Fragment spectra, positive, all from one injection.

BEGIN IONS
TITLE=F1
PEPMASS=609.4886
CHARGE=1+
83.0855 50 C6H11+
95.0859 42 C7H11+
111.0441 162 C6H7O2+
144.0549 36
164.9074 37
165.0914 999 C10H13O2+
181.1225 147 C11H17O2+
189.0903 37
203.1073 70 C13H15O2+
203.1329 43
END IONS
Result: The ion is C40H65O4+. RT = 15.3 min

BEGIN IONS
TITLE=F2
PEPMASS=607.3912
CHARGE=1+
147.9164 21
240.1277 26
245.9821 25
251.0466 42 C12H12O4P+
255.0435 21
327.0783 999 C18H16O4P+
383.1409 519 C22H24O4P+
439.2038 495 C26H32O4P+
495.2664 884 C30H40O4P+
547.2618 36
551.3292 455 C34H48O4P+ loss of C4H8
607.3889 103 C38H56O4P+ precursor
END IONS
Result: Ion C38H56O4P+, likely [M+H]+ of C38H55O4P; structure open. RT = 14.5 min.
Structure candidates for C38H55O4P [M+H]+, most likely first: CC(C)(C)c1ccc(OP(=O)(Oc2ccc(C(C)(C)C)cc2C(C)(C)C)Oc2ccc(C(C)(C)C)cc2C(C)(C)C)cc1 (in silico) 0.15; (2-tert-butylphenyl) bis(2,4-ditert-butylphenyl) phosphate, CC(C)(C)c1ccc(OP(=O)(Oc2ccccc2C(C)(C)C)Oc2ccc(C(C)(C)C)cc2C(C)(C)C)c(C(C)(C)C)c1 0.14; other 0.71

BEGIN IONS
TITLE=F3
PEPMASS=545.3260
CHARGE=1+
81.0700 49 C6H9+
93.0701 54 C7H9+
95.0857 59 C7H11+
121.1017 43 C9H13+
230.0573 38
245.0805 55 C14H13O4+
258.0514 69
273.0757 999 C15H13O5+
341.1360 43
348.1379 66
353.1481 47
391.1916 410 C25H27O4+
409.2003 628 C25H29O5+
527.3179 347 C35H43O4+ loss of H2O
END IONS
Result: The ion is best explained as C35H45O5+. RT = 14.5 min

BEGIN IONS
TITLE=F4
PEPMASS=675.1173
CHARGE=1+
101.1179 23
156.8316 24
181.0113 35
199.0215 106 C6H8NaO6+
292.9410 23
308.9441 29
317.1796 24
323.0528 999 C16H12NaO6+
323.0908 45
375.0542 136 C12H16NaO12+
377.6714 26
499.0852 373 C22H20NaO12+
666.0524 28
END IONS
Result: Ion C28H28NaO18+, likely [M+Na]+ of C28H28O18; structure open. RT = 15.6 min

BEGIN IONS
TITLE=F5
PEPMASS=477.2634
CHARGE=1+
81.0701 51 C6H9+
83.0859 16 C6H11+
93.0702 33 C7H9+
95.0857 58 C7H11+
105.0701 40 C8H9+
107.0858 59 C8H11+
109.1015 47 C8H13+
119.0858 42 C9H11+
121.1015 33 C9H13+
123.1167 20 C9H15+
133.1014 29 C10H13+
135.1168 26 C10H15+
147.1170 38 C11H15+
161.1322 18 C12H17+
203.1799 24 C15H23+
215.1800 11
227.0706 19 C14H11O3+
231.0659 55 C13H11O4+
245.0804 25 C14H13O4+
247.0969 17 C14H15O4+
255.0660 21 C15H11O4+
257.0812 18 C15H13O4+
258.0515 37
259.0968 56 C15H15O4+
260.0695 17
273.0760 244 C15H13O5+
273.1068 13
275.0915 393 C15H15O5+
283.0962 19 C17H15O4+
284.0672 11
297.1129 23 C18H17O4+
299.0922 52 C17H15O5+
432.2055 23
447.3469 11
459.2535 148 C30H35O4+ loss of H2O
477.2644 999 C30H37O5+ precursor
END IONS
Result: Level 4: C30H37O5+. RT = 14.1 min

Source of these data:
Source: Solanum lycopersicum
Acquired on: Q Exactive
Method: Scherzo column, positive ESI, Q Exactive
Material: Surface
Extract: moist swab (50% ethanol)
Project: Tomato Endophyte Positive Mode
MassIVE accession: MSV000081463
